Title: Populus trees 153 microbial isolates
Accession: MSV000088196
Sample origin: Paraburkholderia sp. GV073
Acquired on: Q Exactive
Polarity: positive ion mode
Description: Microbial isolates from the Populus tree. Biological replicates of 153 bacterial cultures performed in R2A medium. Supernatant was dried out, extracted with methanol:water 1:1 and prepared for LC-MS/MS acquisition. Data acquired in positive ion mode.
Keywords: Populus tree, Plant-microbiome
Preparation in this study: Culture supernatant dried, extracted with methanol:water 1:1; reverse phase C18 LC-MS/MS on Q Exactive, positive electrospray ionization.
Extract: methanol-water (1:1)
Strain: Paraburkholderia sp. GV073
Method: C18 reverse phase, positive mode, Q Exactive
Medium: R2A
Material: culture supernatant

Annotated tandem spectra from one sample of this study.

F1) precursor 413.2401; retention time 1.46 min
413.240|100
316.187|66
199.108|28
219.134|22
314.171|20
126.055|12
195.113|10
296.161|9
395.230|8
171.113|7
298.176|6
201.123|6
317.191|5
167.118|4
Likely formula C19H32N4O6 ([M+H]+, ion C19H33N4O6+). Likely class: Polypeptides.
Possible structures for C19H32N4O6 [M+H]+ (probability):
  CC(C)C(NC(=O)C(NC(=O)C1CCCN1C(=O)C1CCCN1)C(C)O)C(=O)O (in silico) 0.20
  other 0.80
Peak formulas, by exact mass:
  126.055 = C6H8NO2+
  167.118 = C9H15N2O+
  171.113 = C8H15N2O2+
  195.113 = C10H15N2O2+
  199.108 = C9H15N2O3+
  201.123 = C9H17N2O3+
  219.134 = C9H19N2O4+
  296.161 = C14H22N3O4+
  298.176 = C14H24N3O4+
  314.171 = C14H24N3O5+ loss of C5H9NO
  316.187 = C14H26N3O5+ loss of C5H7NO
  395.230 = C19H31N4O5+ loss of H2O
  413.240 = C19H33N4O6+ (precursor)

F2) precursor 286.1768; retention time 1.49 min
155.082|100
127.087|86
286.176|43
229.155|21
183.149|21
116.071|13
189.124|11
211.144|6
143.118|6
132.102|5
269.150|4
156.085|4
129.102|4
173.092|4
Likely formula C13H23N3O4 ([M+H]+, ion C13H24N3O4+). Likely class: Polypeptides.
Possible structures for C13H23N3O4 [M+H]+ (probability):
  Gly-Pro-Ile, CCC(C)C(NC(=O)C1CCCN1C(=O)CN)C(=O)O 0.20
  Gly-Pro-Leu, CC(C)CC(NC(=O)C1CCCN1C(=O)CN)C(=O)O 0.17
  other 0.63
Peak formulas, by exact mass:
  116.071 = C5H10NO2+
  127.087 = C6H11N2O+
  132.102 = C6H14NO2+
  143.118 = C7H15N2O+
  155.082 = C7H11N2O2+
  183.149 = C10H19N2O+
  189.124 = C8H17N2O3+ loss of C5H7NO
  211.144 = C11H19N2O2+ loss of C2H5NO2
  229.155 = C11H21N2O3+ loss of C2H3NO
  269.150 = C13H21N2O4+ loss of NH3
  286.176 = C13H24N3O4+ (precursor)

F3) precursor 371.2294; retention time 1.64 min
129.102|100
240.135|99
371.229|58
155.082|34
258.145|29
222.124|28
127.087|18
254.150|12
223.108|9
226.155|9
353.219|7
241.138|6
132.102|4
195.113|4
Likely formula C17H30N4O5 ([M+H]+, ion C17H31N4O5+). Likely class: Polypeptides.
Peak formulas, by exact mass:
  127.087 = C6H11N2O+
  132.102 = C6H14NO2+
  155.082 = C7H11N2O2+
  195.113 = C10H15N2O2+
  222.124 = C11H16N3O2+
  223.108 = C11H15N2O3+
  226.155 = C11H20N3O2+
  240.135 = C11H18N3O3+
  254.150 = C12H20N3O3+
  258.145 = C11H20N3O4+
  353.219 = C17H29N4O4+ loss of H2O
  371.229 = C17H31N4O5+ (precursor)

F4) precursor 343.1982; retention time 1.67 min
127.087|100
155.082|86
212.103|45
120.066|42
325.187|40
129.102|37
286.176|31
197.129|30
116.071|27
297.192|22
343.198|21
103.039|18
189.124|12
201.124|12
Likely formula C15H26N4O5 ([M+H]+, ion C15H27N4O5+). Likely class: Polypeptides.
Peak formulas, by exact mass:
  103.039 = C4H7O3+
  116.071 = C5H10NO2+
  120.066 = C4H10NO3+
  127.087 = C6H11N2O+
  155.082 = C7H11N2O2+
  189.124 = C8H17N2O3+
  197.129 = C10H17N2O2+
  201.124 = C9H17N2O3+
  212.103 = C9H14N3O3+
  286.176 = C13H24N3O4+ loss of C2H3NO
  297.192 = C14H25N4O3+ loss of CH2O2
  325.187 = C15H25N4O4+ loss of H2O
  343.198 = C15H27N4O5+ (precursor)

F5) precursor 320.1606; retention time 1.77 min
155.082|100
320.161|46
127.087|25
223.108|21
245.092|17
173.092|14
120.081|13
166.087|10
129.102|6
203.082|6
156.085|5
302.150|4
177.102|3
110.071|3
Ion formula C16H22N3O4+; adduct and structure open. Likely class: Polypeptides. Possibly formed in the source.
Peak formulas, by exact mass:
  120.081 = C8H10N+
  127.087 = C6H11N2O+
  155.082 = C7H11N2O2+
  166.087 = C9H12NO2+
  173.092 = C7H13N2O3+
  203.082 = C11H11N2O2+
  223.108 = C11H15N2O3+ loss of C5H7NO
  245.092 = C13H13N2O3+ loss of C3H9NO
  302.150 = C16H20N3O3+ loss of H2O
  320.161 = C16H22N3O4+ (precursor)

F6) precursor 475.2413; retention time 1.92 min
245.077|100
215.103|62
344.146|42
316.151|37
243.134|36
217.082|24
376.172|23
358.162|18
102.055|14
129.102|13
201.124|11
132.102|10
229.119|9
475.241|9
Likely formula C20H34N4O9 ([M+H]+, ion C20H35N4O9+). Likely class: Polypeptides.
Peak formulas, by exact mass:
  102.055 = C4H8NO2+
  132.102 = C6H14NO2+
  201.124 = C9H17N2O3+
  215.103 = C9H15N2O4+
  217.082 = C8H13N2O5+
  229.119 = C10H17N2O4+
  243.134 = C11H19N2O4+
  245.077 = C9H13N2O6+
  316.151 = C13H22N3O6+
  344.146 = C14H22N3O7+
  358.162 = C15H24N3O7+
  376.172 = C15H26N3O8+ loss of C5H9NO
  475.241 = C20H35N4O9+ (precursor)

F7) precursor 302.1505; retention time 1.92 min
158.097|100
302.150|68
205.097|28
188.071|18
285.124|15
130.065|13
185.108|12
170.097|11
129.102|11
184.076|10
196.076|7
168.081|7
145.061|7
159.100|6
Likely formula C16H19N3O3 ([M+H]+, ion C16H20N3O3+).
Peak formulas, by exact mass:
  130.065 = C9H8N+
  145.061 = C5H9N2O3+
  158.097 = C11H12N+
  168.081 = C12H10N+
  170.097 = C12H12N+
  184.076 = C12H10NO+
  185.108 = C12H13N2+
  188.071 = C11H10NO2+
  196.076 = C13H10NO+
  205.097 = C11H13N2O2+ loss of C5H7NO
  285.124 = C16H17N2O3+ loss of NH3
  302.150 = C16H20N3O3+ (precursor)

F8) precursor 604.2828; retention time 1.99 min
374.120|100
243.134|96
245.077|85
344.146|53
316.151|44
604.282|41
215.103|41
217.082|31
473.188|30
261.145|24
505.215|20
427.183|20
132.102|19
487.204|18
Likely formula C25H41N5O12 ([M+H]+, ion C25H42N5O12+). Likely class: Carboxylic acids and derivatives.
Peak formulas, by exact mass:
  132.102 = C6H14NO2+
  215.103 = C9H15N2O4+
  217.082 = C8H13N2O5+
  243.134 = C11H19N2O4+
  245.077 = C9H13N2O6+
  261.145 = C11H21N2O5+
  316.151 = C13H22N3O6+
  344.146 = C14H22N3O7+
  374.120 = C14H20N3O9+
  473.188 = C19H29N4O10+
  487.204 = C20H31N4O10+
  505.215 = C20H33N4O11+ loss of C5H9NO
  604.282 = C25H42N5O12+ (precursor)

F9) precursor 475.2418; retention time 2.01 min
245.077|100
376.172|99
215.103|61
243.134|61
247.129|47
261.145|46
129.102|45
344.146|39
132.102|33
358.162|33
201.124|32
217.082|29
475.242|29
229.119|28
Likely formula C20H34N4O9 ([M+H]+, ion C20H35N4O9+). Likely class: Polypeptides.
Peak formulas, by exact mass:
  132.102 = C6H14NO2+
  201.124 = C9H17N2O3+
  215.103 = C9H15N2O4+
  217.082 = C8H13N2O5+
  229.119 = C10H17N2O4+
  243.134 = C11H19N2O4+
  245.077 = C9H13N2O6+
  247.129 = C10H19N2O5+
  261.145 = C11H21N2O5+
  344.146 = C14H22N3O7+
  358.162 = C15H24N3O7+
  376.172 = C15H26N3O8+ loss of C5H9NO
  475.242 = C20H35N4O9+ (precursor)

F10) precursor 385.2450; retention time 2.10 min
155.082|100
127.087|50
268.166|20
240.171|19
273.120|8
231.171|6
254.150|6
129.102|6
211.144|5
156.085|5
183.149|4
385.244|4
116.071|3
Likely formula C18H32N4O5 ([M+H]+, ion C18H33N4O5+). Likely class: Polypeptides.
Peak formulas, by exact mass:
  127.087 = C6H11N2O+
  155.082 = C7H11N2O2+
  183.149 = C10H19N2O+
  211.144 = C11H19N2O2+
  231.171 = C11H23N2O3+
  240.171 = C12H22N3O2+
  254.150 = C12H20N3O3+
  268.166 = C13H22N3O3+
  273.120 = C10H17N4O5+
  385.244 = C18H33N4O5+ (precursor)

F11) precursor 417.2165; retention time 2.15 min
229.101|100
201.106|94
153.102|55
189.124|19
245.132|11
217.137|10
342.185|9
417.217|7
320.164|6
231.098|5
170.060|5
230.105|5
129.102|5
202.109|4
Likely formula C18H32N4O5S ([M+H]+, ion C18H33N4O5S+).
Peak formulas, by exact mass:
  153.102 = C8H13N2O+
  189.124 = C8H17N2O3+
  201.106 = C9H17N2OS+
  217.137 = C10H21N2OS+
  231.098 = C9H15N2O5+
  245.132 = C11H21N2O2S+
  320.164 = C13H26N3O4S+ loss of C5H7NO
  342.185 = C16H28N3O3S+ loss of C2H5NO2
  417.217 = C18H33N4O5S+ (precursor)

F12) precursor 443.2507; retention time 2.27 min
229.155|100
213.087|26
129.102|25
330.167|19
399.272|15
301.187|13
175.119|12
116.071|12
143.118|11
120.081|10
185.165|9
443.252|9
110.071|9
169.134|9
Likely formula C20H34N4O7 ([M+H]+, ion C20H35N4O7+).
Peak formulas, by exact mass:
  110.071 = C5H8N3+
  116.071 = C5H10NO2+
  120.081 = C8H10N+
  143.118 = C7H15N2O+
  169.134 = C9H17N2O+
  175.119 = C6H15N4O2+
  185.165 = C10H21N2O+
  213.087 = C9H13N2O4+
  229.155 = C11H21N2O3+
  301.187 = C13H25N4O4+
  330.167 = C14H24N3O6+
  443.252 = C20H35N4O7+ (precursor)

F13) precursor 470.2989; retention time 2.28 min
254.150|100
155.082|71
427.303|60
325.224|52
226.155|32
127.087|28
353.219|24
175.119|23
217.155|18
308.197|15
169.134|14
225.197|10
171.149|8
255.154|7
Likely formula C22H39N5O6 ([M+H]+, ion C22H40N5O6+).
Possible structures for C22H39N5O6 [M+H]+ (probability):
  CC(C)C(NC(=O)C(NC(=O)C(NC(=O)C1CCCN1C(=O)CN)C(C)C)C(C)C)C(=O)O (in silico) 0.12
  other 0.88
Peak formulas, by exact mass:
  127.087 = C6H11N2O+
  155.082 = C7H11N2O2+
  169.134 = C9H17N2O+
  171.149 = C9H19N2O+
  175.119 = C6H15N4O2+
  217.155 = C10H21N2O3+
  225.197 = C13H25N2O+
  226.155 = C11H20N3O2+
  254.150 = C12H20N3O3+
  308.197 = C16H26N3O3+
  325.224 = C16H29N4O3+
  353.219 = C17H29N4O4+

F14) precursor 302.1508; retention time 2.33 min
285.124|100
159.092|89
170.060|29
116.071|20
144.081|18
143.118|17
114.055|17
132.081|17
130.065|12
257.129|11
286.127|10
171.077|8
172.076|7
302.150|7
Level 3: C16H19N3O3 | [M+H]+ | trp-pro or isomer | NC(Cc1c[nH]c2ccccc12)C(=O)N1CCCC1C(=O)O. Class: Organic acids and derivatives > Carboxylic acids and derivatives.
Peak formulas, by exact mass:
  132.081 = C9H10N+
  144.081 = C10H10N+
  159.092 = C10H11N2+
  170.060 = C11H8NO+
  257.129 = C15H17N2O2+ loss of CH3NO
  285.124 = C16H17N2O3+ loss of NH3
  302.150 = C16H20N3O3+ (precursor)

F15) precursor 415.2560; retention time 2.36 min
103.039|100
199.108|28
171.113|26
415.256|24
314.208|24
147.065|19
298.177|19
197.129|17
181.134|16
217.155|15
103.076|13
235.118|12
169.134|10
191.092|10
Likely formula C19H34N4O6 ([M+H]+, ion C19H35N4O6+).
Peak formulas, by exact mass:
  103.039 = C4H7O3+
  103.076 = C5H11O2+
  147.065 = C6H11O4+
  169.134 = C9H17N2O+
  171.113 = C8H15N2O2+
  181.134 = C10H17N2O+
  191.092 = C8H15O5+
  197.129 = C10H17N2O2+
  199.108 = C9H15N2O3+
  217.155 = C10H21N2O3+
  235.118 = C10H19O6+
  298.177 = C14H24N3O4+
  314.208 = C15H28N3O4+
  415.256 = C19H35N4O6+ (precursor)

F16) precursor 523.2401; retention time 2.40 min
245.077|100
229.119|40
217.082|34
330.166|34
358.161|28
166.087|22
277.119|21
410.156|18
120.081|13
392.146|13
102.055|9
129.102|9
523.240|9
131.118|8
Likely formula C24H34N4O9 ([M+H]+, ion C24H35N4O9+).
Peak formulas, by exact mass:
  102.055 = C4H8NO2+
  120.081 = C8H10N+
  131.118 = C6H15N2O+
  166.087 = C9H12NO2+
  217.082 = C8H13N2O5+
  229.119 = C10H17N2O4+
  245.077 = C9H13N2O6+
  277.119 = C14H17N2O4+
  330.166 = C14H24N3O6+
  358.161 = C15H24N3O7+
  392.146 = C18H22N3O7+
  410.156 = C18H24N3O8+
  523.240 = C24H35N4O9+ (precursor)

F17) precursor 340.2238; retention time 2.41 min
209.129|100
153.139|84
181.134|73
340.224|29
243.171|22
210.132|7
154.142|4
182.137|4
Likely formula C17H29N3O4 ([M+H]+, ion C17H30N3O4+).
Peak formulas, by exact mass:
  153.139 = C9H17N2+
  181.134 = C10H17N2O+
  209.129 = C11H17N2O2+
  243.171 = C12H23N2O3+ loss of C5H7NO
  340.224 = C17H30N3O4+ (precursor)

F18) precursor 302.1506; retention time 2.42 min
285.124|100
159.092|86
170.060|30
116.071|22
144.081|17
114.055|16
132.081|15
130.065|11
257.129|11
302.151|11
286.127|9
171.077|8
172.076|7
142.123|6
[M+H]+ of C16H19N3O3. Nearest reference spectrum trp-pro, NC(Cc1c[nH]c2ccccc12)C(=O)N1CCCC1C(=O)O; the fit is partial, so an isomer is as likely. Class: Carboxylic acids and derivatives.
Peak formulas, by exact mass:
  132.081 = C9H10N+
  144.081 = C10H10N+
  159.092 = C10H11N2+
  170.060 = C11H8NO+
  257.129 = C15H17N2O2+ loss of CH3NO
  285.124 = C16H17N2O3+ loss of NH3
  302.151 = C16H20N3O3+ (precursor)

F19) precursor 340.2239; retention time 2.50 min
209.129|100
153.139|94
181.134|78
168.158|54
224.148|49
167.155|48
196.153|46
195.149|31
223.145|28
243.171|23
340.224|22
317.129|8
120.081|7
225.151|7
Likely formula C17H29N3O4 ([M+H]+, ion C17H30N3O4+).
Peak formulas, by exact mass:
  120.081 = C8H10N+
  153.139 = C9H17N2+
  167.155 = C10H19N2+
  181.134 = C10H17N2O+
  195.149 = C11H19N2O+
  209.129 = C11H17N2O2+
  223.145 = C12H19N2O2+
  243.171 = C12H23N2O3+ loss of C5H7NO
  340.224 = C17H30N3O4+ (precursor)

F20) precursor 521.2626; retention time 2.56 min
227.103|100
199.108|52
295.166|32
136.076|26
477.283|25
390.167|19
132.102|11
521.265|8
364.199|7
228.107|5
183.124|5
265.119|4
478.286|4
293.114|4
Likely formula C25H36N4O8 ([M+H]+, ion C25H37N4O8+). Likely class: Polypeptides.
Peak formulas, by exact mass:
  132.102 = C6H14NO2+
  136.076 = C8H10NO+
  183.124 = C8H15N4O+
  199.108 = C9H15N2O3+
  227.103 = C10H15N2O4+
  265.119 = C13H17N2O4+
  295.166 = C15H23N2O4+
  390.167 = C19H24N3O6+
  521.265 = C25H37N4O8+ (precursor)

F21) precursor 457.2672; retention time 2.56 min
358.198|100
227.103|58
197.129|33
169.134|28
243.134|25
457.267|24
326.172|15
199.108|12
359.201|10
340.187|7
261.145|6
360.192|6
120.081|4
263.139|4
Likely formula C21H36N4O7 ([M+H]+, ion C21H37N4O7+).
Peak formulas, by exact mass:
  120.081 = C8H10N+
  169.134 = C9H17N2O+
  197.129 = C10H17N2O2+
  199.108 = C9H15N2O3+
  227.103 = C10H15N2O4+
  243.134 = C11H19N2O4+
  261.145 = C11H21N2O5+
  263.139 = C14H19N2O3+
  326.172 = C15H24N3O5+
  340.187 = C16H26N3O5+
  358.198 = C16H28N3O6+ loss of C5H9NO
  360.192 = C19H26N3O4+ loss of C2H11NO3
  457.267 = C21H37N4O7+ (precursor)

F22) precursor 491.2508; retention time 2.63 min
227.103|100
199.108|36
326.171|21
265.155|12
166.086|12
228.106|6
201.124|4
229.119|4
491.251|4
Likely formula C24H34N4O7 ([M+H]+, ion C24H35N4O7+).
Possible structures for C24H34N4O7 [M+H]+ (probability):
  CC(C)C(NC(=O)C(CCC(=O)O)NC(=O)C1CCCN1)C(=O)NC(Cc1ccccc1)C(=O)O (in silico) 0.13
  other 0.87
Peak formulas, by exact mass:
  166.086 = C9H12NO2+
  199.108 = C9H15N2O3+
  227.103 = C10H15N2O4+
  265.155 = C14H21N2O3+
  326.171 = C15H24N3O5+
  491.251 = C24H35N4O7+ (precursor)

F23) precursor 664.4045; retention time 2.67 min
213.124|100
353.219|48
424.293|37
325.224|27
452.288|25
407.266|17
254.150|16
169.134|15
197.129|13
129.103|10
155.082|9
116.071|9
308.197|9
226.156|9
Likely formula C32H53N7O8 ([M+H]+, ion C32H54N7O8+). Likely class: Polypeptides.
Peak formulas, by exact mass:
  116.071 = C5H10NO2+
  155.082 = C7H11N2O2+
  169.134 = C9H17N2O+
  197.129 = C10H17N2O2+
  213.124 = C10H17N2O3+
  226.156 = C11H20N3O2+
  254.150 = C12H20N3O3+
  308.197 = C16H26N3O3+
  325.224 = C16H29N4O3+
  353.219 = C17H29N4O4+
  407.266 = C21H35N4O4+
  424.293 = C21H38N5O4+
  452.288 = C22H38N5O5+

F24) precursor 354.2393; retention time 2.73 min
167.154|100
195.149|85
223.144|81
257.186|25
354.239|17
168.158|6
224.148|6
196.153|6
Likely formula C18H31N3O4 ([M+H]+, ion C18H32N3O4+). Likely class: Carboxylic acids and derivatives.
Peak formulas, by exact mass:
  167.154 = C10H19N2+
  195.149 = C11H19N2O+
  223.144 = C12H19N2O2+
  257.186 = C13H25N2O3+ loss of C5H7NO
  354.239 = C18H32N3O4+ (precursor)

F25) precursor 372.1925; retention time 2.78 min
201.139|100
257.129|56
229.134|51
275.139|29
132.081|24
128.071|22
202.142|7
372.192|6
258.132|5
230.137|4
Likely formula C20H25N3O4 ([M+H]+, ion C20H26N3O4+). Likely class: Carboxylic acids and derivatives.
Peak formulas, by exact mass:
  128.071 = C6H10NO2+
  132.081 = C9H10N+
  201.139 = C13H17N2+
  229.134 = C14H17N2O+
  257.129 = C15H17N2O2+
  275.139 = C15H19N2O3+ loss of C5H7NO
  372.192 = C20H26N3O4+ (precursor)

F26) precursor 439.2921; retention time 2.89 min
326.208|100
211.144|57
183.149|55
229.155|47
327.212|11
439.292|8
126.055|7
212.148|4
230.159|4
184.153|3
Likely formula C22H38N4O5 ([M+H]+, ion C22H39N4O5+). Likely class: Polypeptides.
Possible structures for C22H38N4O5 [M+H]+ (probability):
  CC(C)CC(N)C(=O)N1CCCC1C(=O)N1CCCC1C(=O)NC(CC(C)C)C(=O)O 0.09
  CCC(C)C(N)C(=O)N1CCCC1C(=O)N1CCCC1C(=O)NC(CC(C)C)C(=O)O (in silico) 0.07
  CCC(C)C(NC(=O)C1CCCN1C(=O)C1CCCN1C(=O)C(N)CC(C)C)C(=O)O (in silico) 0.04
  CCC(C)C(N)C(=O)N1CCCC1C(=O)N1CCCC1C(=O)NC(C(=O)O)C(C)CC (in silico) 0.04
  other 0.76
Peak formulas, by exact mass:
  126.055 = C6H8NO2+
  183.149 = C10H19N2O+
  211.144 = C11H19N2O2+
  229.155 = C11H21N2O3+
  326.208 = C16H28N3O4+
  439.292 = C22H39N4O5+ (precursor)

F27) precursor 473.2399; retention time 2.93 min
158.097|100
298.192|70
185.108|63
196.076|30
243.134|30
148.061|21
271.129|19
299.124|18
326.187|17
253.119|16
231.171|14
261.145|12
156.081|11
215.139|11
Likely formula C24H32N4O6 ([M+H]+, ion C24H33N4O6+).
Peak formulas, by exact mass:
  148.061 = C5H10NO4+
  156.081 = C11H10N+
  158.097 = C11H12N+
  185.108 = C12H13N2+
  196.076 = C13H10NO+
  215.139 = C10H19N2O3+
  231.171 = C11H23N2O3+
  243.134 = C11H19N2O4+
  253.119 = C12H17N2O4+
  261.145 = C11H21N2O5+
  271.129 = C12H19N2O5+
  298.192 = C18H24N3O+
  299.124 = C13H19N2O6+
  326.187 = C19H24N3O2+

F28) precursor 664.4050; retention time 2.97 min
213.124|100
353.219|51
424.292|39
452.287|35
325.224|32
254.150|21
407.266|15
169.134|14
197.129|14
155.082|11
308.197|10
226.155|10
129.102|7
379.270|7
Likely formula C32H53N7O8 ([M+H]+, ion C32H54N7O8+). Likely class: Polypeptides.
Peak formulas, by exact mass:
  155.082 = C7H11N2O2+
  169.134 = C9H17N2O+
  197.129 = C10H17N2O2+
  213.124 = C10H17N2O3+
  226.155 = C11H20N3O2+
  254.150 = C12H20N3O3+
  308.197 = C16H26N3O3+
  325.224 = C16H29N4O3+
  353.219 = C17H29N4O4+
  407.266 = C21H35N4O4+
  452.287 = C22H38N5O5+

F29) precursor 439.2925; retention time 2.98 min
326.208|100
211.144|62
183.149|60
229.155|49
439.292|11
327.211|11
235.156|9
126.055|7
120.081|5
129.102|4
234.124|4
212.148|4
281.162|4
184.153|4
Likely formula C22H38N4O5 ([M+H]+, ion C22H39N4O5+). Likely class: Polypeptides.
Possible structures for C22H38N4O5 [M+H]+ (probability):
  CC(C)CC(N)C(=O)N1CCCC1C(=O)N1CCCC1C(=O)NC(CC(C)C)C(=O)O 0.09
  CCC(C)C(N)C(=O)N1CCCC1C(=O)N1CCCC1C(=O)NC(CC(C)C)C(=O)O (in silico) 0.07
  CCC(C)C(NC(=O)C1CCCN1C(=O)C1CCCN1C(=O)C(N)CC(C)C)C(=O)O (in silico) 0.04
  CCC(C)C(N)C(=O)N1CCCC1C(=O)N1CCCC1C(=O)NC(C(=O)O)C(C)CC (in silico) 0.04
  other 0.76
Peak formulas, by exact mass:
  120.081 = C8H10N+
  126.055 = C6H8NO2+
  183.149 = C10H19N2O+
  211.144 = C11H19N2O2+
  229.155 = C11H21N2O3+
  234.124 = C12H16N3O2+
  235.156 = C12H19N4O+
  326.208 = C16H28N3O4+
  439.292 = C22H39N4O5+ (precursor)

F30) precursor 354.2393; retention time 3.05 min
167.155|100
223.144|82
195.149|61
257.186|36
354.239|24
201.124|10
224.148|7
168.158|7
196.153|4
Likely formula C18H31N3O4 ([M+H]+, ion C18H32N3O4+). Likely class: Carboxylic acids and derivatives.
Peak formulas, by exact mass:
  167.155 = C10H19N2+
  195.149 = C11H19N2O+
  201.124 = C9H17N2O3+
  223.144 = C12H19N2O2+
  257.186 = C13H25N2O3+ loss of C5H7NO
  354.239 = C18H32N3O4+ (precursor)

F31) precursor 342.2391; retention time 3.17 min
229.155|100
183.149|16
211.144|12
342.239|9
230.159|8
[M+H]+ of C17H31N3O4: diprotin A, CCC(C)C(N)C(=O)N1CCCC1C(=O)NC(C(=O)O)C(C)CC, or an isomer much like it. Likely class: Carboxylic acids and derivatives.
Possible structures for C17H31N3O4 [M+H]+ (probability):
  diprotin A, CCC(C)C(N)C(=O)N1CCCC1C(=O)NC(C(=O)O)C(C)CC 0.19
  Leu-Pro-Ile, CCC(C)C(NC(=O)C1CCCN1C(=O)C(N)CC(C)C)C(=O)O 0.07
  Ile-Pro-Leu, CCC(C)C(N)C(=O)N1CCCC1C(=O)NC(CC(C)C)C(=O)O 0.06
  Leu-Pro-Leu, CC(C)CC(N)C(=O)N1CCCC1C(=O)NC(CC(C)C)C(=O)O 0.05
  other 0.63
Peak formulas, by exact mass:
  183.149 = C10H19N2O+
  211.144 = C11H19N2O2+
  229.155 = C11H21N2O3+
  342.239 = C17H32N3O4+ (precursor)

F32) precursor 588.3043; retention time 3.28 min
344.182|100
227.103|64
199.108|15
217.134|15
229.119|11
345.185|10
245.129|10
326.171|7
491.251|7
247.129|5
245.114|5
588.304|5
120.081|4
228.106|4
Likely formula C29H41N5O8 ([M+H]+, ion C29H42N5O8+). Likely class: Polypeptides.
Peak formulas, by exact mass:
  199.108 = C9H15N2O3+
  217.134 = C13H17N2O+
  227.103 = C10H15N2O4+
  229.119 = C10H17N2O4+
  245.114 = C10H17N2O5+
  245.129 = C14H17N2O2+
  247.129 = C10H19N2O5+
  326.171 = C15H24N3O5+
  344.182 = C15H26N3O6+
  491.251 = C24H35N4O7+ loss of C5H7NO
  588.304 = C29H42N5O8+ (precursor)

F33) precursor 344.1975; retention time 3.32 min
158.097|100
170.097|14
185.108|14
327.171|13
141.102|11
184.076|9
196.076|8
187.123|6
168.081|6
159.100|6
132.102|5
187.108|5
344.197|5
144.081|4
Ion formula C19H26N3O3+; adduct and structure open. Likely class: Carboxylic acids and derivatives.
Peak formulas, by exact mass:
  132.102 = C6H14NO2+
  141.102 = C7H13N2O+
  144.081 = C10H10N+
  158.097 = C11H12N+
  168.081 = C12H10N+
  170.097 = C12H12N+
  184.076 = C12H10NO+
  185.108 = C12H13N2+
  187.108 = C8H15N2O3+
  187.123 = C12H15N2+
  196.076 = C13H10NO+
  327.171 = C19H23N2O3+ loss of NH3
  344.197 = C19H26N3O3+ (precursor)
